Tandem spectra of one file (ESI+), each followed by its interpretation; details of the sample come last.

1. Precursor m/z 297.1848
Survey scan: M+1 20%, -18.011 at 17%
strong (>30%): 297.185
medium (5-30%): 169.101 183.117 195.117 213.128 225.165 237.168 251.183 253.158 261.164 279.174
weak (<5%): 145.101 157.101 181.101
Ion formula C20H25O2+; adduct and structure open. (p = 1.00). Retention 9.4 min. Energy setting: 32.
Assigned peaks: m/z 145.101 C11H13+; m/z 157.101 C12H13+; m/z 169.101 C13H13+; m/z 181.101 C14H13+; m/z 183.117 C14H15+; m/z 195.117 C15H15+; m/z 213.128 C15H17O+ (C5H8O lost); m/z 225.165 C17H21+ (C3H4O2 lost); m/z 253.158 C18H21O+ (C2H4O lost); m/z 261.164 C20H21+ (2 H2O lost); m/z 279.174 C20H23O+ (H2O lost); m/z 297.185 C20H25O2+ precursor

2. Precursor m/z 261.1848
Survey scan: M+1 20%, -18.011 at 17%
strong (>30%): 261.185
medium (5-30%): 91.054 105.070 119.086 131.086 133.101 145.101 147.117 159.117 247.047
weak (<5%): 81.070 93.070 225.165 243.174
Ion formula C17H25O2+; adduct and structure open. (p = 0.99). Retention 9.2 min. Energy setting: 32.
Assigned peaks: m/z 81.070 C6H9+; m/z 91.054 C7H7+; m/z 93.070 C7H9+; m/z 105.070 C8H9+; m/z 119.086 C9H11+; m/z 131.086 C10H11+; m/z 133.101 C10H13+; m/z 145.101 C11H13+; m/z 147.117 C11H15+; m/z 159.117 C12H15+; m/z 225.165 C17H21+ (2 H2O lost); m/z 243.174 C17H23O+ (H2O lost); m/z 261.185 C17H25O2+ precursor

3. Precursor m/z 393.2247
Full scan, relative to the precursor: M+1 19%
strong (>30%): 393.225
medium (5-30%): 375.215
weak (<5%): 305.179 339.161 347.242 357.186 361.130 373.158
Ion formula C20H34NaO6+; adduct and structure open. (p = 0.98). Retention 9.4 min. Energy setting: 32.
Assigned peaks: m/z 375.215 C20H32NaO5+ (H2O lost); m/z 393.225 C20H34NaO6+ precursor
Chance of each structure for C20H34O6 [M+Na]+: 6-keto-PGF1a, CCCCCC(O)C=CC1C(O)CC(O)C1CC(=O)CCCCC(=O)O 0.36; grayanotoxin III, CC1(O)CC23CC(O)C4(O)C(CC(O)C4(C)C)C(C)(O)C2CCC1C3O 0.05; Kalmanol, CC1(O)CC2(O)CC(O)C3(O)C(CC(O)C3(C)C)C(C)(O)C3CCC1C32 0.04; something else 0.55

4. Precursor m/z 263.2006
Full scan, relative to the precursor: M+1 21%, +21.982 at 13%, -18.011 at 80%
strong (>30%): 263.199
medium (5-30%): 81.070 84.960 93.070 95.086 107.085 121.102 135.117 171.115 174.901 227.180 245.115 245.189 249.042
Ion formula C17H27O2+; adduct and structure open. (p = 1.00). Retention 9.4 min. Energy setting: 32.
Assigned peaks: m/z 81.070 C6H9+; m/z 93.070 C7H9+; m/z 95.086 C7H11+; m/z 107.085 C8H11+; m/z 121.102 C9H13+; m/z 135.117 C10H15+; m/z 227.180 C17H23+ (2 H2O lost); m/z 263.199 C17H27O2+ precursor

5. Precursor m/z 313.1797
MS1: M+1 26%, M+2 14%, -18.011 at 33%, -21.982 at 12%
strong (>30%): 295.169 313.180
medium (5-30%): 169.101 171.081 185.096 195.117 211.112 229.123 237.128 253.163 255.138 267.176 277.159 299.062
Ion formula C20H25O3+; adduct and structure open. (p = 0.99). Retention 9.4 min. Energy setting: 32.
Assigned peaks: m/z 169.101 C13H13+; m/z 171.081 C12H11O+; m/z 185.096 C13H13O+; m/z 195.117 C15H15+; m/z 211.112 C15H15O+; m/z 229.123 C15H17O2+ (C5H8O lost); m/z 237.128 C17H17O+ (C3H8O2 lost); m/z 255.138 C17H19O2+ (C3H6O lost); m/z 277.159 C20H21O+ (2 H2O lost); m/z 295.169 C20H23O2+ (H2O lost); m/z 313.180 C20H25O3+ precursor

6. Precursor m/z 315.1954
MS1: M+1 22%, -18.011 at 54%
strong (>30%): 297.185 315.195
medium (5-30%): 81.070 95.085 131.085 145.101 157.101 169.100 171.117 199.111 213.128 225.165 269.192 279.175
Ion formula C20H27O3+; adduct and structure open. (p = 1.00). Retention 9.4 min. Energy setting: 32.
Assigned peaks: m/z 81.070 C6H9+; m/z 95.085 C7H11+; m/z 131.085 C10H11+; m/z 145.101 C11H13+; m/z 157.101 C12H13+; m/z 171.117 C13H15+; m/z 199.111 C14H15O+; m/z 213.128 C15H17O+; m/z 279.175 C20H23O+ (2 H2O lost); m/z 297.185 C20H25O2+ (H2O lost); m/z 315.195 C20H27O3+ precursor

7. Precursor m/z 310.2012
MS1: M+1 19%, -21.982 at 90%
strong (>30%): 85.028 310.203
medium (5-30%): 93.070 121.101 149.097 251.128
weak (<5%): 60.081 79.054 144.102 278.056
Level 3: CAR 10:3 | C17H27NO4 | [M+H]+. Retention 9.4 min. Energy setting: 32.
Assigned peaks: m/z 85.028 C4H5O2+; m/z 93.070 C7H9+; m/z 121.101 C9H13+; m/z 144.102 C7H14NO2+; m/z 149.097 C10H13O+; m/z 251.128 C14H19O4+ (C3H9N lost); m/z 310.203 C17H28NO4+ precursor

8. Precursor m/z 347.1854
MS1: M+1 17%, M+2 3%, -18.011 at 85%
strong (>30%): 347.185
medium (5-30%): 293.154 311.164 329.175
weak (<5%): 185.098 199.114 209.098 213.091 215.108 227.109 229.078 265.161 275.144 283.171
Ion formula C20H27O5+; adduct and structure open. (p = 1.00). Retention 9.3 min. Energy setting: 32.
Assigned peaks: m/z 213.091 C14H13O2+; m/z 293.154 C20H21O2+ (3 H2O lost); m/z 311.164 C20H23O3+ (2 H2O lost); m/z 329.175 C20H25O4+ (H2O lost); m/z 347.185 C20H27O5+ precursor

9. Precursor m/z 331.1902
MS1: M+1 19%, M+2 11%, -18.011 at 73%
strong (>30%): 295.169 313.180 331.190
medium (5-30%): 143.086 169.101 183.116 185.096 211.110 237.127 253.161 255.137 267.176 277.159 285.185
Ion formula C20H27O4+; adduct and structure open. (p = 1.00). Retention 9.4 min. Energy setting: 32.
Assigned peaks: m/z 143.086 C11H11+; m/z 169.101 C13H13+; m/z 183.116 C14H15+; m/z 185.096 C13H13O+; m/z 237.127 C17H17O+ (C3H10O3 lost); m/z 255.137 C17H19O2+ (C3H8O2 lost); m/z 277.159 C20H21O+ (3 H2O lost); m/z 285.185 C19H25O2+ (CH2O2 lost); m/z 295.169 C20H23O2+ (2 H2O lost); m/z 313.180 C20H25O3+ (H2O lost); m/z 331.190 C20H27O4+ precursor

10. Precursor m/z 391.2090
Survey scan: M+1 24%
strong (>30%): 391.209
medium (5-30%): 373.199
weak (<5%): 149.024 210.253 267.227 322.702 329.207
Ion C20H32NaO6+, likely [M+Na]+ of C20H32O6; structure open. (p = 0.91). Retention 9.4 min. Energy setting: 32.
Assigned peaks: m/z 149.024 C8H5O3+; m/z 373.199 C20H30NaO5+ (H2O lost); m/z 391.209 C20H32NaO6+ precursor

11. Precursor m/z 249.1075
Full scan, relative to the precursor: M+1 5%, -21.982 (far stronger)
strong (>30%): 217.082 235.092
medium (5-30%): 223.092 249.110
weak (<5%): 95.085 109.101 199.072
Not annotated. Retention 9.3 min. Energy setting: 32.

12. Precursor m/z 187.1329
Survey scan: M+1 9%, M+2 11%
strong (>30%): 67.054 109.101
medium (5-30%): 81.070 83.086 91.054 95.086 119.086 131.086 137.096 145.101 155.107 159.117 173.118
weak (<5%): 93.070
Ion C10H19O3+, likely [M+H]+ of C10H18O3; structure open. (p = 0.97). Retention 9.2 min. Energy setting: 32.
Assigned peaks: m/z 67.054 C5H7+; m/z 81.070 C6H9+; m/z 83.086 C6H11+; m/z 91.054 C7H7+ (C3H12O3 lost); m/z 95.086 C7H11+ (C3H8O3 lost); m/z 109.101 C8H13+ (C2H6O3 lost); m/z 119.086 C9H11+ (CH8O3 lost); m/z 137.096 C9H13O+ (CH6O2 lost); m/z 155.107 C9H15O2+ (CH4O lost); m/z 173.118 C9H17O3+ (CH2 lost)
Chance of each structure for C10H18O3 [M+H]+: Methyl 9-oxononanoate, COC(=O)CCCCCCCC=O 0.31; something else 0.69

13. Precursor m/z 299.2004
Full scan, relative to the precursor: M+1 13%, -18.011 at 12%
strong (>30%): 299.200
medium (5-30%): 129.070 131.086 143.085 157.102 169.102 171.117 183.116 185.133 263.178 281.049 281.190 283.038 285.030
Ion formula C20H27O2+; adduct and structure open. (p = 1.00). Retention 9.4 min. Energy setting: 32.
Assigned peaks: m/z 129.070 C10H9+; m/z 131.086 C10H11+; m/z 143.085 C11H11+; m/z 169.102 C13H13+; m/z 171.117 C13H15+; m/z 183.116 C14H15+; m/z 185.133 C14H17+; m/z 281.190 C20H25O+ (H2O lost); m/z 299.200 C20H27O2+ precursor

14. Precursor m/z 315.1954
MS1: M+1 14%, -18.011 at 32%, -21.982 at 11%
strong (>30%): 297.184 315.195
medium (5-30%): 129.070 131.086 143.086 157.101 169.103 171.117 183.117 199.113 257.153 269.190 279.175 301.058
Ion formula C20H27O3+; adduct and structure open. (p = 1.00). Retention 9.3 min. Energy setting: 32.
Assigned peaks: m/z 129.070 C10H9+; m/z 131.086 C10H11+; m/z 143.086 C11H11+; m/z 157.101 C12H13+; m/z 171.117 C13H15+; m/z 183.117 C14H15+; m/z 199.113 C14H15O+; m/z 257.153 C17H21O2+ (C3H6O lost); m/z 269.190 C19H25O+ (CH2O2 lost); m/z 279.175 C20H23O+ (2 H2O lost); m/z 297.184 C20H25O2+ (H2O lost); m/z 315.195 C20H27O3+ precursor

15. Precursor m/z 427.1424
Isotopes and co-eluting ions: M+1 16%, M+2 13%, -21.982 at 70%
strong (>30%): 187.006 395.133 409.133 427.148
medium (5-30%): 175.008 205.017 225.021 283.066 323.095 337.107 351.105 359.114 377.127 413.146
No annotation. Retention 9.4 min. Energy setting: 32.

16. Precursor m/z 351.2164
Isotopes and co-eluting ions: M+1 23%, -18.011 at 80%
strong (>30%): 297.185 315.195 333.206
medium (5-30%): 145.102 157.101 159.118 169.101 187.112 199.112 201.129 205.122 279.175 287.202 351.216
Ion formula C20H31O5+; adduct and structure open. (p = 1.00). Retention 9.3 min. Energy setting: 32.
Assigned peaks: m/z 145.102 C11H13+; m/z 157.101 C12H13+; m/z 159.118 C12H15+; m/z 169.101 C13H13+; m/z 187.112 C13H15O+; m/z 201.129 C14H17O+; m/z 205.122 C13H17O2+; m/z 279.175 C20H23O+ (H8O4 lost); m/z 287.202 C19H27O2+ (CH2O2 + H2O lost); m/z 297.185 C20H25O2+ (3 H2O lost); m/z 315.195 C20H27O3+ (2 H2O lost); m/z 333.206 C20H29O4+ (H2O lost); m/z 351.216 C20H31O5+ precursor

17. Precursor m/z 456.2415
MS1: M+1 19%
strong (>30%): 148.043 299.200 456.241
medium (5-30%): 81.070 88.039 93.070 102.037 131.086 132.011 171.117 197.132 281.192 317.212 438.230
Ion formula C23H38NO6S+; adduct and structure open. (p = 0.99). Retention 9.3 min. Energy setting: 32.
Assigned peaks: m/z 81.070 C6H9+; m/z 88.039 C3H6NO2+; m/z 93.070 C7H9+; m/z 102.037 C4H8NS+; m/z 131.086 C10H11+; m/z 132.011 C4H6NO2S+; m/z 148.043 C5H10NO2S+; m/z 171.117 C13H15+; m/z 197.132 C15H17+; m/z 317.212 C20H29O3+; m/z 438.230 C23H36NO5S+ (H2O lost); m/z 456.241 C23H38NO6S+ precursor

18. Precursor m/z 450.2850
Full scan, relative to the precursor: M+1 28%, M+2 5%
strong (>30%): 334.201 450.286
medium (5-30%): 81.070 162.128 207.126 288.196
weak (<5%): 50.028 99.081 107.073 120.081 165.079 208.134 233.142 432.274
Tentative composition C25H40NO6+. (p = 0.83). Retention 9.5 min. Energy setting: 32.
Assigned peaks: m/z 81.070 C6H9+; m/z 99.081 C6H11O+; m/z 120.081 C8H10N+; m/z 162.128 C11H16N+; m/z 207.126 C12H17NO2+•; m/z 208.134 C12H18NO2+; m/z 288.196 C18H26NO2+; m/z 334.201 C19H28NO4+; m/z 432.274 C25H38NO5+ (H2O lost); m/z 450.286 C25H40NO6+ precursor

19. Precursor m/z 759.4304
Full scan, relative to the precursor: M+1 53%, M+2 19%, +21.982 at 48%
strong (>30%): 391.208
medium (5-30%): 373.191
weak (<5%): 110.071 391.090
No annotation. Retention 9.4 min. Energy setting: 32.

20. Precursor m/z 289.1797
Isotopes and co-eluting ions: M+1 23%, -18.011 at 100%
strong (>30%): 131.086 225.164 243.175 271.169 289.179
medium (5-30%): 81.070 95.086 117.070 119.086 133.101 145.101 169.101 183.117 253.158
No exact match. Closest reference: 12,15-dihydroxy-7-methyl-8-oxabicyclo[11.3.0]hexadeca-2,10-dien-9-one, CC1CCCC=CC2CC(O)CC2C(O)C=CC(=O)O1 ([M+H-H2O]+ 263.1642), shifted by +26.0157 (+C2H2). 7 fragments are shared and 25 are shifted. Ion formula C18H25O3+. The formula is firmer than the structure. Retention 9.3 min. Energy setting: 32.
Assigned peaks: m/z 81.070 C6H9+; m/z 95.086 C7H11+; m/z 117.070 C9H9+; m/z 119.086 C9H11+; m/z 131.086 C10H11+; m/z 133.101 C10H13+; m/z 145.101 C11H13+; m/z 169.101 C13H13+; m/z 183.117 C14H15+; m/z 225.164 C17H21+ (CH2O2 + H2O lost); m/z 243.175 C17H23O+ (CH2O2 lost); m/z 253.158 C18H21O+ (2 H2O lost); m/z 271.169 C18H23O2+ (H2O lost); m/z 289.179 C18H25O3+ precursor

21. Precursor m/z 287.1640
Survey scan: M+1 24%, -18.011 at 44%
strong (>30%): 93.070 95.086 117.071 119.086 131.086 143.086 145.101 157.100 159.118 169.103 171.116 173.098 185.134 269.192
Ion formula C18H23O3+; adduct and structure open. (p = 0.99). Retention 9.4 min. Energy setting: 32.
Assigned peaks: m/z 93.070 C7H9+; m/z 95.086 C7H11+; m/z 117.071 C9H9+; m/z 119.086 C9H11+; m/z 131.086 C10H11+; m/z 143.086 C11H11+; m/z 145.101 C11H13+; m/z 157.100 C12H13+

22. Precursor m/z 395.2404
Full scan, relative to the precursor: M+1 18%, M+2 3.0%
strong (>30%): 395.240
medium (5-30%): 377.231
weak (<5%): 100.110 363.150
Ion formula C20H36NaO6+; adduct and structure open. (p = 0.94). Retention 9.3 min. Energy setting: 32.
Assigned peaks: m/z 377.231 C20H34NaO5+ (H2O lost); m/z 395.240 C20H36NaO6+ precursor

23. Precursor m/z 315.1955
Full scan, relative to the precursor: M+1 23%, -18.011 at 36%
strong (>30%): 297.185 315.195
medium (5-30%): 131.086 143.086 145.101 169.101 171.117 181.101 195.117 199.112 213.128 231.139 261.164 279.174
Ion formula C20H27O3+; adduct and structure open. (p = 1.00). Retention 9.4 min. Energy setting: 32.
Assigned peaks: m/z 131.086 C10H11+; m/z 143.086 C11H11+; m/z 145.101 C11H13+; m/z 169.101 C13H13+; m/z 171.117 C13H15+; m/z 181.101 C14H13+; m/z 195.117 C15H15+; m/z 199.112 C14H15O+; m/z 213.128 C15H17O+; m/z 231.139 C15H19O2+ (C5H8O lost); m/z 261.164 C20H21+ (3 H2O lost); m/z 279.174 C20H23O+ (2 H2O lost); m/z 297.185 C20H25O2+ (H2O lost); m/z 315.195 C20H27O3+ precursor

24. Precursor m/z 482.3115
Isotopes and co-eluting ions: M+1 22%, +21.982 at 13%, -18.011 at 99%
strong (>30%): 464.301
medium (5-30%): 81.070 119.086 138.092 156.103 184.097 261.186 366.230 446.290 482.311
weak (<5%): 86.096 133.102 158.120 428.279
Ion formula C26H44NO7+; adduct and structure open. (p = 0.99). Retention 9.3 min. Energy setting: 32.
Assigned peaks: m/z 81.070 C6H9+; m/z 86.096 C5H12N+; m/z 119.086 C9H11+; m/z 138.092 C8H12NO+; m/z 156.103 C8H14NO2+; m/z 184.097 C9H14NO3+; m/z 261.186 C17H25O2+; m/z 428.279 C26H38NO4+ (3 H2O lost); m/z 446.290 C26H40NO5+ (2 H2O lost); m/z 464.301 C26H42NO6+ (H2O lost); m/z 482.311 C26H44NO7+ precursor

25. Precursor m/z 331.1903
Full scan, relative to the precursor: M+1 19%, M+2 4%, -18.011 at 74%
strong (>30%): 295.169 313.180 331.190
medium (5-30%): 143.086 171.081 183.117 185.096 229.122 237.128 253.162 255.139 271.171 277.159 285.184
Ion formula C20H27O4+; adduct and structure open. (p = 1.00). Retention 9.4 min. Energy setting: 32.
Assigned peaks: m/z 143.086 C11H11+; m/z 171.081 C12H11O+; m/z 183.117 C14H15+; m/z 185.096 C13H13O+; m/z 229.122 C15H17O2+; m/z 237.128 C17H17O+ (C3H10O3 lost); m/z 255.139 C17H19O2+ (C3H8O2 lost); m/z 277.159 C20H21O+ (3 H2O lost); m/z 285.184 C19H25O2+ (CH2O2 lost); m/z 295.169 C20H23O2+ (2 H2O lost); m/z 313.180 C20H25O3+ (H2O lost); m/z 331.190 C20H27O4+ precursor

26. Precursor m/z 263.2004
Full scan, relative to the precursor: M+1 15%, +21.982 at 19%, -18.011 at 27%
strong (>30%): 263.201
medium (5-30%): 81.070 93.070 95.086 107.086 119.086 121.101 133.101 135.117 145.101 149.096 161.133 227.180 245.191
Ion formula C17H27O2+; adduct and structure open. (p = 1.00). Retention 9.4 min. Energy setting: 32.
Assigned peaks: m/z 81.070 C6H9+; m/z 93.070 C7H9+; m/z 95.086 C7H11+; m/z 107.086 C8H11+; m/z 119.086 C9H11+; m/z 121.101 C9H13+; m/z 133.101 C10H13+; m/z 135.117 C10H15+; m/z 145.101 C11H13+; m/z 149.096 C10H13O+; m/z 161.133 C12H17+; m/z 227.180 C17H23+ (2 H2O lost); m/z 245.191 C17H25O+ (H2O lost); m/z 263.201 C17H27O2+ precursor

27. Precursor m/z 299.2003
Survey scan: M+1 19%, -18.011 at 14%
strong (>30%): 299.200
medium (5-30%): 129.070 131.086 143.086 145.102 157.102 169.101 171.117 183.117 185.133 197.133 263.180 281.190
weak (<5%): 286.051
Ion formula C20H27O2+; adduct and structure open. (p = 1.00). Retention 9.3 min. Energy setting: 32.
Assigned peaks: m/z 129.070 C10H9+; m/z 131.086 C10H11+; m/z 143.086 C11H11+; m/z 145.102 C11H13+; m/z 157.102 C12H13+; m/z 169.101 C13H13+; m/z 171.117 C13H15+; m/z 183.117 C14H15+; m/z 185.133 C14H17+; m/z 197.133 C15H17+; m/z 263.180 C20H23+ (2 H2O lost); m/z 281.190 C20H25O+ (H2O lost); m/z 299.200 C20H27O2+ precursor

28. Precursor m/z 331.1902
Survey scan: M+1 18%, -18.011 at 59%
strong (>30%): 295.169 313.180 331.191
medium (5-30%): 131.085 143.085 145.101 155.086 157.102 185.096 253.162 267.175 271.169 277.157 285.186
Level 3: related to the [M+H-2H2O]+ ion of Prostaglandin E2, CCCCCC(O)C=CC1C(O)CC(=O)C1CC=CCCCC(=O)O, with +O -H2 (+13.9793 Da). 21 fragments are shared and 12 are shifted. Ion formula C20H27O4+. Most simply CH2 oxidized to a carbonyl, position undetermined. Treat the relationship as a lead only. Retention 9.3 min. Energy setting: 32.
Assigned peaks: m/z 131.085 C10H11+; m/z 143.085 C11H11+; m/z 145.101 C11H13+; m/z 155.086 C12H11+; m/z 157.102 C12H13+; m/z 185.096 C13H13O+; m/z 267.175 C19H23O+ (CH2O2 + H2O lost); m/z 271.169 C18H23O2+ (C2H4O2 lost); m/z 285.186 C19H25O2+ (CH2O2 lost); m/z 295.169 C20H23O2+ (2 H2O lost); m/z 313.180 C20H25O3+ (H2O lost); m/z 331.191 C20H27O4+ precursor

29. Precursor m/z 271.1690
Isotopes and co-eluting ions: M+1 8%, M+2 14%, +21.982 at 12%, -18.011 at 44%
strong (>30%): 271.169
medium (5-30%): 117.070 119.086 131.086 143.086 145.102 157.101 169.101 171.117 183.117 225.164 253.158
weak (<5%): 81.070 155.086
Ion formula C18H23O2+; adduct and structure open. (p = 0.99). Retention 9.3 min. Energy setting: 32.
Assigned peaks: m/z 81.070 C6H9+; m/z 117.070 C9H9+; m/z 119.086 C9H11+; m/z 131.086 C10H11+; m/z 143.086 C11H11+; m/z 145.102 C11H13+; m/z 155.086 C12H11+; m/z 157.101 C12H13+; m/z 169.101 C13H13+; m/z 171.117 C13H15+; m/z 183.117 C14H15+ (C4H8O2 lost); m/z 225.164 C17H21+ (CH2O2 lost); m/z 253.158 C18H21O+ (H2O lost); m/z 271.169 C18H23O2+ precursor

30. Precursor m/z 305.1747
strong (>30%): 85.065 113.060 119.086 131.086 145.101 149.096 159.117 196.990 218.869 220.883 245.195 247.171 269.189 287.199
Ion formula C18H25O4+; adduct and structure open. (p = 0.98). Retention 9.3 min. Energy setting: 32.
Assigned peaks: m/z 85.065 C5H9O+; m/z 113.060 C6H9O2+; m/z 119.086 C9H11+; m/z 131.086 C10H11+; m/z 145.101 C11H13+; m/z 149.096 C10H13O+; m/z 159.117 C12H15+

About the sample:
MS platform: Thermo Q Exactive HF-X Orbitrap
Study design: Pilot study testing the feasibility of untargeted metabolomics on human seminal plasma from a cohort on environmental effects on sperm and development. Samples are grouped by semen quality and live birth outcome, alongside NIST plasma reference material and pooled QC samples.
Run type: pooled QC
Sample: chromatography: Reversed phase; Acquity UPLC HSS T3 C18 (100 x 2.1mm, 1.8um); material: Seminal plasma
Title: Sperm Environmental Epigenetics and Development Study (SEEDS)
